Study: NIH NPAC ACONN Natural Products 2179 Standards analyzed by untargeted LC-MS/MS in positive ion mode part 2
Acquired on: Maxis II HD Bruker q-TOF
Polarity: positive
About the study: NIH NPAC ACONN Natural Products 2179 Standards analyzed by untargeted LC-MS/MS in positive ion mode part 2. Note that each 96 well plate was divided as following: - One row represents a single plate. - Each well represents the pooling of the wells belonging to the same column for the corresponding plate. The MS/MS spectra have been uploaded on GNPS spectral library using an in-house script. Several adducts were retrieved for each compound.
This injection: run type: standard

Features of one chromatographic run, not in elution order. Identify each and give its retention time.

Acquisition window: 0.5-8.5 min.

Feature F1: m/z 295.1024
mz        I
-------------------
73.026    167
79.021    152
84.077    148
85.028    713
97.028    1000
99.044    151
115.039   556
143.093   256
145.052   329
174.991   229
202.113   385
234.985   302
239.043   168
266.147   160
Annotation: Composition C11H19O9+; not identified further. (p = 0.94). It comes off at 129 s.

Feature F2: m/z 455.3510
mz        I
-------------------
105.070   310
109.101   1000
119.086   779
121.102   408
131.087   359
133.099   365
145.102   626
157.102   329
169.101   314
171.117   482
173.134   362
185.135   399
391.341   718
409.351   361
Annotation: Composition C30H47O3+; not identified further. (p = 0.99). It comes off at 249 s.
Structure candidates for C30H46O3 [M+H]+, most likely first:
C=C(CCC(OC=O)C1CCC2C3=CCC4C(C)(CCC(O)C4(C)C)C3=CCC21C)C(C)C (0.05)
Betulonic acid, C=C(C)C1CCC2(C(=O)O)CCC3(C)C(CCC4C5(C)CCC(=O)C(C)(C)C5CCC43C)C12 (0.04)
CC(C)=CCCC(C)C1CCC23C(=O)OC4(CCC12C)C3=CCC1C(C)(C)C(O)CCC14C (0.04)
something else (0.87)

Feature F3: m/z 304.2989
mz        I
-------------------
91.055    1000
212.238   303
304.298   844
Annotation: Benzododecinium, CCCCCCCCCCCC[N+](C)(C)Cc1ccccc1 or a close isomer (C21H38N, [M]+). (p = 0.96). It comes off at 464 s.
Structure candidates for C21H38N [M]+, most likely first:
Benzododecinium, CCCCCCCCCCCC[N+](C)(C)Cc1ccccc1 (0.48)
something else (0.52)

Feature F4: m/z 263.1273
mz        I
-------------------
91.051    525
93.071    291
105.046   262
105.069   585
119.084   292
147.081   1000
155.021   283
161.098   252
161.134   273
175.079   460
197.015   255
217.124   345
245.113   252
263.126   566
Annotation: Composition C15H19O4+; not identified further. (p = 1.00). It comes off at 172 s.

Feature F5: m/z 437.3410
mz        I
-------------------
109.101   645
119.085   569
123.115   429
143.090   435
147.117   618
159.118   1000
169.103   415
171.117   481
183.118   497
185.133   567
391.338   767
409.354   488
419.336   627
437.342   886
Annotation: Composition C30H45O2+; not identified further. (p = 0.99). It comes off at 222 s.

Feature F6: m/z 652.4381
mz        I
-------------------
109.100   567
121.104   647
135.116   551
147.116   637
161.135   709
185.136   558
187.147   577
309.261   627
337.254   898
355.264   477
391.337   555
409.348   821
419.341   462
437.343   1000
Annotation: Composition C36H62NO9+; not identified further. (p = 0.91). It comes off at 192 s.

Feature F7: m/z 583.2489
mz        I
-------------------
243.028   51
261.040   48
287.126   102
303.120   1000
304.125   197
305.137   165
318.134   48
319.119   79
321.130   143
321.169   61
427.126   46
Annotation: Composition C30H40NaO10+; not identified further. (p = 0.98). It comes off at 145 s.
